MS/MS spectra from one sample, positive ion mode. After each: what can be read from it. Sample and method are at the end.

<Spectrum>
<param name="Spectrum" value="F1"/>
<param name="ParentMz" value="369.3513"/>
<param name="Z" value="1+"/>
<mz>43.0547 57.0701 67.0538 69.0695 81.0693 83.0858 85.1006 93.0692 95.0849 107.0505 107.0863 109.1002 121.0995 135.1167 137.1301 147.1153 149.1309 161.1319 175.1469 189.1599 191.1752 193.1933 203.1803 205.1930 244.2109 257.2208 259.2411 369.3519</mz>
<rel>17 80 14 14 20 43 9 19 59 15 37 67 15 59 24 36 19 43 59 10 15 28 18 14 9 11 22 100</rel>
<label>"C3H7+" "C4H9+" "C5H7+" "C5H9+" "C6H9+" "C6H11+" "C6H13+" "C7H9+" "C7H11+" "" "" "C8H13+" "" "C10H15+" "" "" "" "C12H17+" "C13H19+ loss of C14H26" "" "" "" "" "" "" "" "C19H31+ loss of C8H14" "precursor"</label>
</Spectrum>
Composition C27H45+; not identified further. Class: Steroids and steroid derivatives.

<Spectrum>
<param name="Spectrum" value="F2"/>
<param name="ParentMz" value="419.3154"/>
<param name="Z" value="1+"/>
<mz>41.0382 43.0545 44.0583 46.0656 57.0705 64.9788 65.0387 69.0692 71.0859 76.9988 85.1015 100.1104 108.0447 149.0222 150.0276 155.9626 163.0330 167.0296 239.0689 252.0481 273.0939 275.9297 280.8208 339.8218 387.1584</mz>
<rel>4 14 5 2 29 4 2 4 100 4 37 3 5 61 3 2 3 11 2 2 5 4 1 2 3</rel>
<label>"" "C3H7+" "" "" "C4H9+" "" "" "" "C5H11+" "" "C6H13+" "" "" "C8H5O3+" "" "" "" "" "" "" "" "" "" "" ""</label>
</Spectrum>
Bis(3,5,5-trimethylhexyl) phthalate, C26H42O4, [M+H]+, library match (level 2). SMILES C(C(C)CCOC(=O)c1ccccc1C(=O)OCCC(C)CC(C)(C)C)C(C)(C)C Could also be Maxacalcitol (C=C1C(=CC=C2CCCC3(C)C2CCC3C(C)OCCC(C)(C)O)CC(O)CC1O).

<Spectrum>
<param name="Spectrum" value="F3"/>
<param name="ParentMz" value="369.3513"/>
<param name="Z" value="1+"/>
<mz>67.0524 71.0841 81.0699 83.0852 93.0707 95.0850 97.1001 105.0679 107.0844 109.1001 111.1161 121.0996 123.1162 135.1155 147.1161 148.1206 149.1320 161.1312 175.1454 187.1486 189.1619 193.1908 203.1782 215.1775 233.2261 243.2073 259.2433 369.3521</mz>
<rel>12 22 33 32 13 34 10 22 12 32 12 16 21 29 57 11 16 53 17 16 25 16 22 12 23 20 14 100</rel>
<label>"" "" "C6H9+" "C6H11+" "" "C7H11+" "C7H13+" "" "C8H11+" "C8H13+" "C8H15+" "" "C9H15+" "" "C11H15+" "" "C11H17+" "C12H17+" "" "C14H19+ loss of C13H26" "" "" "C15H23+ loss of C12H22" "" "C17H29+ loss of C10H16" "" "" "precursor"</label>
</Spectrum>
Composition C27H45+; not identified further.
Possible structures (probability): Cholestan-3-One, CC(C)CCCC(C)C1CCC2C3CCC4CC(=O)CCC4(C)C3CCC12C as [M+H-H2O]+, p=18% | 5-beta-cholestan-3-beta,6-beta-diol, CC(C)CCCC(C)C1CCC2C3CC(O)C4CC(O)CCC4(C)C3CCC12C as [M+H-2H2O]+, p=7% | 5beta-cholestane-3alpha,7alpha-diol, CC(C)CCCC(C)C1CCC2C3C(O)CC4CC(O)CCC4(C)C3CCC12C as [M+H-2H2O]+, p=6% | 5alpha-Hydroxycholesterol, CC(C)CCCC(C)C1CCC2C3CCC4(O)CC(O)CCC4(C)C3CCC12C as [M+H-2H2O]+, p=6% | CC(C)CCCC(C)C1CCC2C3CCC4CC(O)CC(O)C4(C)C3CCC12C as [M+H-2H2O]+, p=5% | none of these, p=58%

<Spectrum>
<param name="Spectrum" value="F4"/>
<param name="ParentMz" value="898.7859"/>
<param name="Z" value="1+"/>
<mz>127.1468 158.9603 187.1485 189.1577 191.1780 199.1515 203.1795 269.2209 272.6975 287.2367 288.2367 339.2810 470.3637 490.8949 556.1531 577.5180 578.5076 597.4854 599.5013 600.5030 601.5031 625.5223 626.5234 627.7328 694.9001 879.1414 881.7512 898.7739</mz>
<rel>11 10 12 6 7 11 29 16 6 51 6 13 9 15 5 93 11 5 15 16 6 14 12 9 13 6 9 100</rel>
<label>"" "" "C14H19+" "" "" "" "C15H23+" "" "" "C20H31O+" "" "" "C30H48NO3+" "" "" "C37H69O4+" "" "C39H65O4+" "C39H67O4+" "" "" "" "C41H70O4+•" "" "" "" "" "precursor"</label>
</Spectrum>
triacylglycerol; TG 54:5; C57H100O6; [M+NH4]+.

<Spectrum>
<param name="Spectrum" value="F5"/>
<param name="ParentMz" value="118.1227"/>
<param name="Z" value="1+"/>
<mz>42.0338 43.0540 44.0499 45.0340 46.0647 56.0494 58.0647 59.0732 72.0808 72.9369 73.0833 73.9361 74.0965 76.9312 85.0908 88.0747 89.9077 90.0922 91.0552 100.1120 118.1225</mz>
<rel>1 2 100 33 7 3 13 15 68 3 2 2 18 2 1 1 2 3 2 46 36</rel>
<label>"" "" "C2H6N+ loss of C4H10O" "C2H5O+ loss of C4H11N" "C2H8N+ loss of C4H8O" "C3H6N+ loss of C3H10O" "C3H8N+ loss of C3H8O" "" "C4H10N+ loss of C2H6O" "" "" "" "C4H12N+ loss of C2H4O" "" "" "" "" "" "" "C6H14N+ loss of H2O" "precursor"</label>
</Spectrum>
[M+H]+ of N,N-Diethylethanolamine (C6H15NO); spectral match. CCN(CC)CCO.

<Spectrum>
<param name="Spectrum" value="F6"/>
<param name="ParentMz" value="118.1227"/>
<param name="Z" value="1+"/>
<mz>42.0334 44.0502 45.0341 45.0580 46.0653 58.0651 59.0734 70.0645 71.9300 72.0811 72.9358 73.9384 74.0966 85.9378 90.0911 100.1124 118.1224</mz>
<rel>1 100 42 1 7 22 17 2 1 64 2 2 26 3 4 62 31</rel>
<label>"" "C2H6N+ loss of C4H10O" "C2H5O+ loss of C4H11N" "" "C2H8N+ loss of C4H8O" "C3H8N+ loss of C3H8O" "" "C4H8N+ loss of C2H8O" "" "C4H10N+ loss of C2H6O" "" "" "C4H12N+ loss of C2H4O" "" "" "C6H14N+ loss of H2O" "precursor"</label>
</Spectrum>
Putatively N,N-Diethylethanolamine (C6H15NO, [M+H]+): CCN(CC)CCO.

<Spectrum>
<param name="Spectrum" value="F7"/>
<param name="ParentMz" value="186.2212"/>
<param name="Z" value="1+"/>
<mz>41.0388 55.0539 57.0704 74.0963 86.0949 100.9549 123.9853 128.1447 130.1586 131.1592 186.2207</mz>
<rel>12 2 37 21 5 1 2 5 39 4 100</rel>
<label>"C3H5+ loss of C9H23N" "C4H7+ loss of C8H21N" "C4H9+ loss of C8H19N" "C4H12N+ loss of C8H16" "" "" "" "" "C8H20N+ loss of C4H8" "" "precursor"</label>
</Spectrum>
Composition C12H28N+; not identified further.

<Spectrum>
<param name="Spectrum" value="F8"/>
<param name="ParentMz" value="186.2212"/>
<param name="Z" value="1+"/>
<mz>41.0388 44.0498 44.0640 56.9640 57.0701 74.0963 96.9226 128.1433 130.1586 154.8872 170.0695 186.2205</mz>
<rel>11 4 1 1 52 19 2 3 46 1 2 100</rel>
<label>"C3H5+ loss of C9H23N" "C2H6N+ loss of C10H22" "" "" "C4H9+ loss of C8H19N" "C4H12N+ loss of C8H16" "" "C8H18N+ loss of C4H10" "C8H20N+ loss of C4H8" "" "" "precursor"</label>
</Spectrum>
Composition C12H28N+; not identified further.

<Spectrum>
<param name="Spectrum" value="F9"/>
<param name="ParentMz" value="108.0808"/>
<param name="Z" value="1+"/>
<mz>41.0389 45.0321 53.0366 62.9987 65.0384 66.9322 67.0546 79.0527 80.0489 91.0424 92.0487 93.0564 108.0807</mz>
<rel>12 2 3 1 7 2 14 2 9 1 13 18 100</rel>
<label>"C3H5+ loss of C4H5N" "" "" "" "C5H5+ loss of C2H5N" "" "C5H7+ loss of C2H3N" "" "C5H6N+ loss of C2H4" "" "C6H6N+ loss of CH4" "C6H7N+•" "precursor"</label>
</Spectrum>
C7H9N, seen as [M+H]+. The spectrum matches 2,6-Dimethylpyridine, Cc1cccc(C)n1 (MSI level 2).

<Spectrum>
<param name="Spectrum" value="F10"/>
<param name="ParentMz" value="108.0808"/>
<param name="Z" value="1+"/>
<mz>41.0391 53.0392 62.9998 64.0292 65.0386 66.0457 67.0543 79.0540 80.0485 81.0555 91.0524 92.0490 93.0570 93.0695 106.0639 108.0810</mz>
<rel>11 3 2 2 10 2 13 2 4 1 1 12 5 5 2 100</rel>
<label>"C3H5+ loss of C4H5N" "" "" "" "C5H5+ loss of C2H5N" "" "C5H7+ loss of C2H3N" "C6H7+ loss of CH3N" "C5H6N+ loss of C2H4" "" "" "C6H6N+ loss of CH4" "C6H7N+•" "" "" "precursor"</label>
</Spectrum>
C7H9N, seen as [M+H]+. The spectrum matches 2,6-Dimethylpyridine, Cc1cccc(C)n1 (MSI level 2). Regioisomers cannot be ruled out by MS2.

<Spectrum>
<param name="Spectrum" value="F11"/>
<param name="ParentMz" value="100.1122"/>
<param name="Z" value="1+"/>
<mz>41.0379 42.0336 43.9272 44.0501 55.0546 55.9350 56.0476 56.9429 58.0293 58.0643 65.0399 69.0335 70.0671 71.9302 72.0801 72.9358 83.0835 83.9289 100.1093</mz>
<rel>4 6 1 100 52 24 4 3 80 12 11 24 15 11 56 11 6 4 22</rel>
<label>"C3H5+ loss of C3H9N" "C2H4N+ loss of C4H10" "" "C2H6N+ loss of C4H8" "C4H7+ loss of C2H7N" "" "" "" "" "C3H8N+ loss of C3H6" "" "" "" "" "C4H10N+ loss of C2H4" "" "" "" ""</label>
</Spectrum>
C6H14N+; most likely C6H13N as [M+H]+. No structure assigned.
Possible structures for C6H13N [M+H]+ (probability): CC1CCCCN1, p=13% | Cyclohexylamine, NC1CCCCC1, p=6% | 2,5-dimethylpyrrolidine, CC1CCC(C)N1, p=3% | none of these, p=78%

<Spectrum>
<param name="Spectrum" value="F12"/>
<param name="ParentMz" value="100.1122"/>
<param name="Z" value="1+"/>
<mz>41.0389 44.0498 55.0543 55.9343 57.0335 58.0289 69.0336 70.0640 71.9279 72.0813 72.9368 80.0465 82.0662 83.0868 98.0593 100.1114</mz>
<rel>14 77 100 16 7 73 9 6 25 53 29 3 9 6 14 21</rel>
<label>"C3H5+ loss of C3H9N" "C2H6N+ loss of C4H8" "C4H7+ loss of C2H7N" "" "" "" "" "C4H8N+ loss of C2H6" "" "C4H10N+ loss of C2H4" "" "" "" "" "" "precursor"</label>
</Spectrum>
C6H14N+; most likely C6H13N as [M+H]+. No structure assigned.
Possible structures for C6H13N [M+H]+ (probability): CC1CCCCN1, p=13% | Cyclohexylamine, NC1CCCCC1, p=6% | 2,5-dimethylpyrrolidine, CC1CCC(C)N1, p=3% | none of these, p=78%

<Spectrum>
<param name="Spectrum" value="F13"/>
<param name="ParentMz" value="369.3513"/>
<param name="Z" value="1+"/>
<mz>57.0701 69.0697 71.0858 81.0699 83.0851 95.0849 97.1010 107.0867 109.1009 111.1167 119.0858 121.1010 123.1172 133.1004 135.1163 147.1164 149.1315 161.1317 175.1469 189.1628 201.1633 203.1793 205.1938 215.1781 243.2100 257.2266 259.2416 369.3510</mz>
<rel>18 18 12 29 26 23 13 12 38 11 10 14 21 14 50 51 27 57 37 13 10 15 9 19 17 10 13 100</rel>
<label>"C4H9+" "C5H9+" "C5H11+" "C6H9+" "C6H11+" "C7H11+" "C7H13+" "" "C8H13+" "C8H15+" "C9H11+" "C9H13+" "C9H15+" "C10H13+" "C10H15+" "C11H15+" "C11H17+" "C12H17+" "C13H19+ loss of C14H26" "C14H21+ loss of C13H24" "C15H21+ loss of C12H24" "C15H23+ loss of C12H22" "C15H25+ loss of C12H20" "C16H23+ loss of C11H22" "C18H27+ loss of C9H18" "C19H29+ loss of C8H16" "C19H31+ loss of C8H14" "precursor"</label>
</Spectrum>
Composition C27H45+; not identified further.

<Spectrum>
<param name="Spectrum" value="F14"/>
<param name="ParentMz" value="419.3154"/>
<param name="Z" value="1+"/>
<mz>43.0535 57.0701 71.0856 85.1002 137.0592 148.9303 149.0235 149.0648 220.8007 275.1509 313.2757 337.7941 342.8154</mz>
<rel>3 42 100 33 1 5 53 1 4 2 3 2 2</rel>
<label>"" "C4H9+" "C5H11+" "C6H13+" "" "" "C8H5O3+" "" "" "" "" "" ""</label>
</Spectrum>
The ion is best explained as C26H43O4+.

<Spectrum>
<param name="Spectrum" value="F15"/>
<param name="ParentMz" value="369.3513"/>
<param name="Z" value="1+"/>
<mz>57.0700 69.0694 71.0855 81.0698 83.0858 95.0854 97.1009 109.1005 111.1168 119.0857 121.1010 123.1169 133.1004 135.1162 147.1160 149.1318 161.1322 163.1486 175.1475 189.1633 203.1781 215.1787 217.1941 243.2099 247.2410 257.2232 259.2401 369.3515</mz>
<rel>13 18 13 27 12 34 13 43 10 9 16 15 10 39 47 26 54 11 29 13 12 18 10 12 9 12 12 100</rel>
<label>"C4H9+" "C5H9+" "C5H11+" "C6H9+" "C6H11+" "C7H11+" "C7H13+" "C8H13+" "C8H15+" "C9H11+" "C9H13+" "C9H15+" "C10H13+" "C10H15+" "C11H15+" "C11H17+" "C12H17+" "C12H19+" "C13H19+ loss of C14H26" "C14H21+ loss of C13H24" "C15H23+ loss of C12H22" "C16H23+ loss of C11H22" "C16H25+ loss of C11H20" "C18H27+ loss of C9H18" "C18H31+ loss of C9H14" "" "C19H31+ loss of C8H14" "precursor"</label>
</Spectrum>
Composition C27H45+; not identified further.

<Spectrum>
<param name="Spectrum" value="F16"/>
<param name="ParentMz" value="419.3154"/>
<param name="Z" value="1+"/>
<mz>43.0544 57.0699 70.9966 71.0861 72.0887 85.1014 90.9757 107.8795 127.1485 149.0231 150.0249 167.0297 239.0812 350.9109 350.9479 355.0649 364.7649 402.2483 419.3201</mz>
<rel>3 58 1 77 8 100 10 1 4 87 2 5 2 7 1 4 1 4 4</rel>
<label>"C3H7+" "C4H9+" "" "C5H11+" "" "C6H13+" "" "" "C9H19+" "C8H5O3+" "" "" "" "" "" "" "" "" ""</label>
</Spectrum>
C26H42O4, seen as [M+H]+. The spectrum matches Bis(3,5,5-trimethylhexyl) phthalate, CC(CCOC(=O)c1ccccc1C(=O)OCCC(C)CC(C)(C)C)CC(C)(C)C (MSI level 2). Regioisomers cannot be ruled out by MS2.

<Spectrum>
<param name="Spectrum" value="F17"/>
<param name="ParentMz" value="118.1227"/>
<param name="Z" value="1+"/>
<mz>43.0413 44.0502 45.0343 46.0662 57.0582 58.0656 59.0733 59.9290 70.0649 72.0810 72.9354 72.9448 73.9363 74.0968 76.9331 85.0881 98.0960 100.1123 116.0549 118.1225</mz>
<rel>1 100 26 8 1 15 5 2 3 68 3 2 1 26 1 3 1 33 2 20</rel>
<label>"" "C2H6N+ loss of C4H10O" "C2H5O+ loss of C4H11N" "" "" "C3H8N+ loss of C3H8O" "" "" "C4H8N+ loss of C2H8O" "C4H10N+ loss of C2H6O" "" "" "" "C4H12N+ loss of C2H4O" "" "" "" "C6H14N+ loss of H2O" "" "precursor"</label>
</Spectrum>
[M+H]+, C6H15NO, CCN(CC)CCO, N,N-Diethylethanolamine [level 2] Stereochemistry is not determined.

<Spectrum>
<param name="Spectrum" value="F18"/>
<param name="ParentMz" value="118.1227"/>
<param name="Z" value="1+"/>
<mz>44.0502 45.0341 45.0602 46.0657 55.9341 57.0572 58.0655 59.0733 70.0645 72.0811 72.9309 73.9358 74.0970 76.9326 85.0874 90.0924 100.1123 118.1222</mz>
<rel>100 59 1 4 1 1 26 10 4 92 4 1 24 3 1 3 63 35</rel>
<label>"C2H6N+ loss of C4H10O" "C2H5O+ loss of C4H11N" "" "C2H8N+ loss of C4H8O" "" "" "C3H8N+ loss of C3H8O" "" "C4H8N+ loss of C2H8O" "C4H10N+ loss of C2H6O" "" "" "C4H12N+ loss of C2H4O" "" "" "" "C6H14N+ loss of H2O" "precursor"</label>
</Spectrum>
Putatively N,N-Diethylethanolamine (C6H15NO, [M+H]+): CCN(CC)CCO.

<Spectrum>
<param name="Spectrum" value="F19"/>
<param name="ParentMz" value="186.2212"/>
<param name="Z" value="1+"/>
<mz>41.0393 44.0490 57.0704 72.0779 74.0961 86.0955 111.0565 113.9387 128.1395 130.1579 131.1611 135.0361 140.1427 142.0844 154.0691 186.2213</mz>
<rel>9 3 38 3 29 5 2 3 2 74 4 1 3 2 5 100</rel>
<label>"C3H5+ loss of C9H23N" "" "C4H9+ loss of C8H19N" "" "C4H12N+ loss of C8H16" "C5H12N+ loss of C7H16" "" "" "" "C8H20N+ loss of C4H8" "" "" "" "" "" "precursor"</label>
</Spectrum>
Composition C12H28N+; not identified further.

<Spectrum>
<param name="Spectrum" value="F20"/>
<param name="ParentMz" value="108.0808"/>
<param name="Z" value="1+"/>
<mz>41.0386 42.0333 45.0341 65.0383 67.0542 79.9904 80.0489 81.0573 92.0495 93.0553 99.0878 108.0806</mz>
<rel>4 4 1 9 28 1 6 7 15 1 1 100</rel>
<label>"C3H5+ loss of C4H5N" "C2H4N+ loss of C5H6" "" "C5H5+ loss of C2H5N" "C5H7+ loss of C2H3N" "" "C5H6N+ loss of C2H4" "" "C6H6N+ loss of CH4" "" "" "precursor"</label>
</Spectrum>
C7H9N, [M+H]+: 2,6-Dimethylpyridine or an isomer (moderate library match). Cc1cccc(C)n1.

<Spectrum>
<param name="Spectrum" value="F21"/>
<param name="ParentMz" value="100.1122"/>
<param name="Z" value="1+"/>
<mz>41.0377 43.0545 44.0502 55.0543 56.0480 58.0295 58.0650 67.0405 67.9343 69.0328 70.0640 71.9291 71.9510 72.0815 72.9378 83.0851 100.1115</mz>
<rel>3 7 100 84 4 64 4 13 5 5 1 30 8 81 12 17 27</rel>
<label>"" "C3H7+ loss of C3H7N" "C2H6N+ loss of C4H8" "C4H7+ loss of C2H7N" "" "" "C3H8N+ loss of C3H6" "" "" "" "" "" "" "C4H10N+ loss of C2H4" "" "C6H11+ loss of NH3" "precursor"</label>
</Spectrum>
C6H14N+; most likely C6H13N as [M+H]+. No structure assigned.
Possible structures for C6H13N [M+H]+ (probability): CC1CCCCN1, p=13% | Cyclohexylamine, NC1CCCCC1, p=6% | 2,5-dimethylpyrrolidine, CC1CCC(C)N1, p=3% | none of these, p=78%

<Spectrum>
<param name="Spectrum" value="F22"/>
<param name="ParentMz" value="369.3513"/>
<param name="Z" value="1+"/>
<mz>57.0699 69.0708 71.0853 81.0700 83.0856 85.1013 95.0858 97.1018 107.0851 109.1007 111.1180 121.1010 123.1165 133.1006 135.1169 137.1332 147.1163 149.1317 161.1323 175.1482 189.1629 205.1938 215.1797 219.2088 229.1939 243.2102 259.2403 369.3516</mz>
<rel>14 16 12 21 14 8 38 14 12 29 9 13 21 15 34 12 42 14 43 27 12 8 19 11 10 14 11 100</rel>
<label>"C4H9+" "" "C5H11+" "C6H9+" "C6H11+" "C6H13+" "C7H11+" "C7H13+" "C8H11+" "C8H13+" "" "C9H13+" "C9H15+" "C10H13+" "C10H15+" "" "C11H15+" "C11H17+" "C12H17+" "C13H19+ loss of C14H26" "C14H21+ loss of C13H24" "C15H25+ loss of C12H20" "C16H23+ loss of C11H22" "" "C17H25+ loss of C10H20" "C18H27+ loss of C9H18" "C19H31+ loss of C8H14" "precursor"</label>
</Spectrum>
Composition C27H45+; not identified further.

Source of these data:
Sample origin: Homo sapiens
Acquired on: 6545 Q-TOF LC/MS
Study: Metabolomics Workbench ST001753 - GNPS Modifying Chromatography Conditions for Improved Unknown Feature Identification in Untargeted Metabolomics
